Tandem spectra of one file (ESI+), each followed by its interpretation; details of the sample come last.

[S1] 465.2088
81.0709 → 13 C6H9+;
105.0698 → 14 C8H9+;
119.0855 → 43 C9H11+;
145.1011 → 31 C11H13+;
147.1168 → 27 C11H15+;
203.1430 → 16 C14H19O+;
285.1453 → 12 C16H22NaO3+;
345.1673 → 27 C18H26NaO5+;
405.1882 → 73 C20H30NaO7+;
465.2088 → 100 precursor
C22H34NaO9+; most likely C22H34O9 as [M+Na]+. No structure assigned. Retention 303 s.

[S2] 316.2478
60.0812 → 12 C3H10N+;
85.0284 → 100 C4H5O2+;
95.0854 → 4 C7H11+;
135.1166 → 2;
144.1019 → 3 C7H14NO2+;
155.1430 → 4 C10H19O+;
161.1324 → 3;
239.1638 → 3;
257.1743 → 8 C14H25O4+;
316.2478 → 34 precursor
[M+H]+ of CAR 10:0, C17H33NO4; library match, given at the level the spectrum supports. Branching and the place of the chain on the backbone are not determined. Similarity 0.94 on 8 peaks. Retention 300 s.

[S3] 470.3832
81.0700 → 12 C6H9+;
109.1012 → 23 C8H13+;
127.1117 → 31 C8H15O+;
145.1012 → 11 C11H13+;
253.1947 → 11 C19H25+;
363.3047 → 26;
381.3152 → 100 C27H41O+;
382.3188 → 11;
399.3274 → 60 C27H43O2+;
417.3384 → 16
C27H52NO5+; most likely C27H48O5 as [M+NH4]+. No structure assigned. Retention 299 s.
Ranked candidates for C27H48O5 [M+NH4]+: 5beta-Bufol, CC(CCCC(C)(O)CO)C1CCC2C3C(O)CC4CC(O)CCC4(C)C3CC(O)C12C 14% | 5b-Cholestane-3a,7a,12a,24,25-pentol, CC(CCC(O)C(C)(C)O)C1CCC2C3C(O)CC4CC(O)CCC4(C)C3CC(O)C12C 8% | 5b-Cholestane-3a,7a,12a,23R,25-pentol, CC(CC(O)CC(C)(C)O)C1CCC2C3C(O)CC4CC(O)CCC4(C)C3CC(O)C12C 5% | 5beta-cholestane-3alpha,7alpha,12alpha,24,26-pentol, CC(CO)C(O)CCC(C)C1CCC2C3C(O)CC4CC(O)CCC4(C)C3CC(O)C12C 4% | not listed 69%

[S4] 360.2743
60.0812 → 12 C3H10N+;
85.0285 → 100 C4H5O2+;
103.0389 → 4;
144.1019 → 4;
145.0495 → 8 C6H9O4+;
163.1481 → 4;
181.1585 → 3;
207.0540 → 4;
283.1899 → 3;
360.2749 → 49 precursor
[M+H]+ of CAR 12:0;O, C19H37NO5 (rule-based lipid annotation). The places of the oxygens and of any double bond are not determined. Retention 301 s.

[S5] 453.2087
81.0700 → 20 C6H9+;
109.1012 → 23 C8H13+;
127.1117 → 22 C8H15O+;
133.1012 → 32;
241.1794 → 100 C14H25O3+;
242.1831 → 26;
333.1671 → 24 C17H26NaO5+;
381.3154 → 53;
393.1881 → 34 C19H30NaO7+;
453.2073 → 30 precursor
C21H34NaO9+; most likely C21H34O9 as [M+Na]+. No structure assigned. Retention 298 s.

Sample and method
Sample origin: Homo sapiens
Acquired on: Q Exactive
Study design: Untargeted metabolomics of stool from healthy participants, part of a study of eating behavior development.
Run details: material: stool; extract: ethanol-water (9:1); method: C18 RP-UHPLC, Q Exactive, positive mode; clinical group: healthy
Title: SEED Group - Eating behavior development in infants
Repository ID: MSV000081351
